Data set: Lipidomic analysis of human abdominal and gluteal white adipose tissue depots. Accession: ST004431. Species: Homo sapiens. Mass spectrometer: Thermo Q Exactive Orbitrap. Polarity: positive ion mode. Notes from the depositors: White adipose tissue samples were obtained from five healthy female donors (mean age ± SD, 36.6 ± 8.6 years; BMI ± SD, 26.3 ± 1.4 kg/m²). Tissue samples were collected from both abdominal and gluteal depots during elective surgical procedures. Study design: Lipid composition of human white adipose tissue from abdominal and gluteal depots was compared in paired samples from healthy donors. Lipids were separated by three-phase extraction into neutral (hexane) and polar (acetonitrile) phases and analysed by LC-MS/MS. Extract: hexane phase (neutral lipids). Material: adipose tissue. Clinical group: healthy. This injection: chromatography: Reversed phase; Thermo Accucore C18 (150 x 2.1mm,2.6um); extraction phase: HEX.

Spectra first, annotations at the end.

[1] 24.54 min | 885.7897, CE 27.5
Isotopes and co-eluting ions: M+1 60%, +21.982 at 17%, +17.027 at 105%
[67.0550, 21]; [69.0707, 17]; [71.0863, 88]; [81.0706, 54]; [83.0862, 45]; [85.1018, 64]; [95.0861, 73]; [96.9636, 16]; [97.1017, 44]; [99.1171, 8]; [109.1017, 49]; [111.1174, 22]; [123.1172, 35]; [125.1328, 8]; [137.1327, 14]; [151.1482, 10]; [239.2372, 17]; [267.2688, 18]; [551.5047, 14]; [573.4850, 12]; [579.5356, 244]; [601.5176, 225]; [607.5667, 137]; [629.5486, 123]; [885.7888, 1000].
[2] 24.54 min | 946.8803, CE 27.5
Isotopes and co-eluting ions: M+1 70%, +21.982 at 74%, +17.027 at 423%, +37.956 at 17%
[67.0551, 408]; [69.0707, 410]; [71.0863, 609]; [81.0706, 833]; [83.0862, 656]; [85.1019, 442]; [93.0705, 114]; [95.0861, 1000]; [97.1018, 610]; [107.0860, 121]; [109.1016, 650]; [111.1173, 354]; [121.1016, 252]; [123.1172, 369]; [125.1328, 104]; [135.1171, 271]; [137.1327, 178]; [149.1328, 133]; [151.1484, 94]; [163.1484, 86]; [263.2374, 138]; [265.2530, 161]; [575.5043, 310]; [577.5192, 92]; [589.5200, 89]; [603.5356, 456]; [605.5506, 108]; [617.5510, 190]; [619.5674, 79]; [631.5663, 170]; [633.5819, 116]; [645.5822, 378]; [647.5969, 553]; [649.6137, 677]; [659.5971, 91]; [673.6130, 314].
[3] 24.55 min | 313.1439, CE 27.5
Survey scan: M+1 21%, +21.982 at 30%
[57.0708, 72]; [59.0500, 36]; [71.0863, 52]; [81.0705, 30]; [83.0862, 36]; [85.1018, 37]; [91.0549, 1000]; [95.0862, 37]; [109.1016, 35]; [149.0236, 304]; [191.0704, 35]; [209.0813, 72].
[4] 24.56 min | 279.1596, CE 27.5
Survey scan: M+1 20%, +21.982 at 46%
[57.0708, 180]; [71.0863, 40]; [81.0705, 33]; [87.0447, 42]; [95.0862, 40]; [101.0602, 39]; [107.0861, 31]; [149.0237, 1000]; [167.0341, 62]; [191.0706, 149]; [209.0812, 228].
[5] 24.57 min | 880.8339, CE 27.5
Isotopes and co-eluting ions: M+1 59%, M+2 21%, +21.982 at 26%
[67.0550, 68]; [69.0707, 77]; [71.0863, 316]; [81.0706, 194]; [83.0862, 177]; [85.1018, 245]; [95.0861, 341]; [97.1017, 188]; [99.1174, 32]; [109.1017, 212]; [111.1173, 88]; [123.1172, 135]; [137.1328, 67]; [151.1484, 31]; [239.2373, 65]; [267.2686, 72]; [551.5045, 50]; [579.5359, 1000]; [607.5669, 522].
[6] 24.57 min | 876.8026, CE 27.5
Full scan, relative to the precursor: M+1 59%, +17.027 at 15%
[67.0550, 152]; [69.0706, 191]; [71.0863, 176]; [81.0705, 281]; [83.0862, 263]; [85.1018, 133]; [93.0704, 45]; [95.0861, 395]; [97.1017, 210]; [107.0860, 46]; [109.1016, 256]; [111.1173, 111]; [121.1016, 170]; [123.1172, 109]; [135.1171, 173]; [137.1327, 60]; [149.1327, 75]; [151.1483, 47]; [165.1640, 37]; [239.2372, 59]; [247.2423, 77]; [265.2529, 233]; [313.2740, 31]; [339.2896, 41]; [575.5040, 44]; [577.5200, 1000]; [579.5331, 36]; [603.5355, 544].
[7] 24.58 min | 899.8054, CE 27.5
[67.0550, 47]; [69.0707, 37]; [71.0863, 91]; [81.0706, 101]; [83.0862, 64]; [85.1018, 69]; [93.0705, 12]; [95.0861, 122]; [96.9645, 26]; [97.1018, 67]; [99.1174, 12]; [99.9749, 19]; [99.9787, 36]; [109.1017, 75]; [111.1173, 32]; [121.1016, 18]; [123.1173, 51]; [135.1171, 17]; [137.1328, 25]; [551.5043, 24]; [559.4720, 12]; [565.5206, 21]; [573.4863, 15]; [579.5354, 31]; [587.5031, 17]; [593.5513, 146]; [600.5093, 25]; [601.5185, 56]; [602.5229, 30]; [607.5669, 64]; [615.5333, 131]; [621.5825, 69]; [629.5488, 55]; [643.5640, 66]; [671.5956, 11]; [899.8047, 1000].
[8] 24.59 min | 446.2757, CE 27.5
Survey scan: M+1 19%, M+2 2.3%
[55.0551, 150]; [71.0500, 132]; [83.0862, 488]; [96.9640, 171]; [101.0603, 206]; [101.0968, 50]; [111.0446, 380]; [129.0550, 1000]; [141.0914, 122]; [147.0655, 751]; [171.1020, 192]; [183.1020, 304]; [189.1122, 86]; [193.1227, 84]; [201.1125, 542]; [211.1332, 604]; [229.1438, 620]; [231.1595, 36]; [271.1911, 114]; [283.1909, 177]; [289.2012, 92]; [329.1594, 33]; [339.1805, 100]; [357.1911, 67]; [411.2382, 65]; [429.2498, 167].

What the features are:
1 (885.7897): C55H106NaO6+; most likely C55H106O6 as [M+Na]+. No structure assigned. Class: Glycerolipids.
Assigned peaks: m/z 67.0550 C5H7+; m/z 69.0707 C5H9+; m/z 71.0863 C5H11+; m/z 81.0706 C6H9+; m/z 83.0862 C6H11+; m/z 85.1018 C6H13+; m/z 95.0861 C7H11+; m/z 97.1017 C7H13+; m/z 109.1017 C8H13+; m/z 111.1174 C8H15+; m/z 137.1327 C10H17+; m/z 151.1482 C11H19+; m/z 239.2372 C16H31O+; m/z 267.2688 C18H35O+; m/z 601.5176 C37H70NaO4+; m/z 607.5667 C37H76NaO4+; m/z 885.7888 C55H106NaO6+ precursor
2 (946.8803): Level 3: TG 57:2 | C60H112O6 | [M+NH4]+.
Assigned peaks: m/z 67.0551 C5H7+; m/z 69.0707 C5H9+; m/z 71.0863 C5H11+; m/z 81.0706 C6H9+; m/z 83.0862 C6H11+; m/z 85.1019 C6H13+; m/z 93.0705 C7H9+; m/z 95.0861 C7H11+; m/z 97.1018 C7H13+; m/z 107.0860 C8H11+; m/z 109.1016 C8H13+; m/z 111.1173 C8H15+; m/z 125.1328 C9H17+; m/z 137.1327 C10H17+; m/z 149.1328 C11H17+; m/z 151.1484 C11H19+; m/z 163.1484 C12H19+; m/z 263.2374 C18H31O+; m/z 265.2530 C18H33O+; m/z 575.5043 C37H67O4+; m/z 589.5200 C38H69O4+; m/z 603.5356 C39H71O4+; m/z 619.5674 C40H75O4+
3 (313.1439): [M+H]+ of C19H20O4: Benzyl butyl phthalate, CCCCOC(=O)c1ccccc1C(=O)OCc1ccccc1, or an isomer much like it. Class: Benzene and substituted derivatives.
Assigned peaks: m/z 57.0708 C4H9+; m/z 71.0863 C5H11+; m/z 91.0549 C7H7+; m/z 149.0236 C8H5O3+ (C11H16O lost); m/z 209.0813 C11H13O4+ (C8H8 lost)
Ranked candidates for C19H20O4 [M+H]+: Benzyl butyl phthalate, CCCCOC(=O)c1ccccc1C(=O)OCc1ccccc1: 0.91; other: 0.09
4 (279.1596): C16H23O4+; most likely C16H22O4 as [M+H]+. No structure assigned.
Assigned peaks: m/z 57.0708 C4H9+; m/z 71.0863 C5H11+; m/z 87.0447 C4H7O2+ (C12H16O2 lost); m/z 149.0237 C8H5O3+ (C8H18O lost); m/z 167.0341 C8H7O4+ (C8H16 lost); m/z 191.0706 C11H11O3+ (C5H12O lost); m/z 209.0812 C11H13O4+ (C5H10 lost)
Ranked candidates for C16H22O4 [M+H]+: 2-O-pentan-2-yl 1-O-propyl benzene-1,2-dicarboxylate, CCCOC(=O)c1ccccc1C(=O)OC(C)CCC: 0.06; Dibutyl phthalate, CCCCOC(=O)c1ccccc1C(=O)OCCCC: 0.04; Diisobutyl phthalate, CC(C)COC(=O)c1ccccc1C(=O)OCC(C)C: 0.03; other: 0.87
5 (880.8339): Lipid: TG 52:0 (C55H106O6, [M+NH4]+). Only the total of carbons and double bonds is known.
Assigned peaks: m/z 67.0550 C5H7+; m/z 69.0707 C5H9+; m/z 71.0863 C5H11+; m/z 81.0706 C6H9+; m/z 83.0862 C6H11+; m/z 85.1018 C6H13+; m/z 95.0861 C7H11+; m/z 97.1017 C7H13+; m/z 109.1017 C8H13+; m/z 111.1173 C8H15+; m/z 137.1328 C10H17+; m/z 239.2373 C16H31O+; m/z 267.2686 C18H35O+; m/z 551.5045 C35H67O4+; m/z 579.5359 C37H71O4+; m/z 607.5669 C39H75O4+
6 (876.8026): Lipid: TG 52:2 (C55H102O6, [M+NH4]+). Only the total of carbons and double bonds is known.
Assigned peaks: m/z 67.0550 C5H7+; m/z 69.0706 C5H9+; m/z 71.0863 C5H11+; m/z 81.0705 C6H9+; m/z 83.0862 C6H11+; m/z 85.1018 C6H13+; m/z 93.0704 C7H9+; m/z 95.0861 C7H11+; m/z 97.1017 C7H13+; m/z 107.0860 C8H11+; m/z 109.1016 C8H13+; m/z 111.1173 C8H15+; m/z 137.1327 C10H17+; m/z 149.1327 C11H17+; m/z 151.1483 C11H19+; m/z 239.2372 C16H31O+; m/z 247.2423 C18H31+; m/z 577.5200 C37H69O4+
7 (899.8054): Best ion formula, uncertain: C56H108NaO6+.
Assigned peaks: m/z 67.0550 C5H7+; m/z 69.0707 C5H9+; m/z 71.0863 C5H11+; m/z 81.0706 C6H9+; m/z 83.0862 C6H11+; m/z 85.1018 C6H13+; m/z 93.0705 C7H9+; m/z 95.0861 C7H11+; m/z 97.1018 C7H13+; m/z 99.1174 C7H15+; m/z 99.9787 C3O4+•; m/z 109.1017 C8H13+; m/z 111.1173 C8H15+; m/z 137.1328 C10H17+; m/z 559.4720 C34H64NaO4+; m/z 573.4863 C35H66NaO4+; m/z 579.5354 C35H72NaO4+; m/z 587.5031 C36H68NaO4+; m/z 601.5185 C37H70NaO4+; m/z 615.5333 C38H72NaO4+; m/z 629.5488 C39H74NaO4+; m/z 899.8047 C56H108NaO6+ precursor
8 (446.2757): C22H40NO8+; most likely C22H36O8 as [M+NH4]+. No structure assigned.
Assigned peaks: m/z 55.0551 C4H7+; m/z 71.0500 C4H7O+; m/z 83.0862 C6H11+; m/z 101.0603 C5H9O2+; m/z 101.0968 C6H13O+; m/z 111.0446 C6H7O2+; m/z 129.0550 C6H9O3+; m/z 141.0914 C8H13O2+; m/z 147.0655 C6H11O4+; m/z 171.1020 C9H15O3+; m/z 183.1020 C10H15O3+; m/z 189.1122 C9H17O4+; m/z 193.1227 C12H17O2+; m/z 201.1125 C10H17O4+; m/z 211.1332 C12H19O3+; m/z 229.1438 C12H21O4+; m/z 271.1911 C15H27O4+ (C7H13NO4 lost); m/z 283.1909 C16H27O4+ (C6H13NO4 lost); m/z 429.2498 C22H37O8+ (NH3 lost)
Ranked candidates for C22H36O8 [M+NH4]+: O=C1CCCCC(=O)OCCCCOC(=O)CCCCC(=O)OCCCCCCO1 (in silico): 0.09; CC1(C)COC(=O)CCCCC(=O)OCC(C)(C)COC(=O)CCCCC(=O)OC1: 0.04; O=C1CCCCCCC(=O)OCCCCOC(=O)CCCCC(=O)OCCCCO1 (in silico): 0.03; other: 0.84
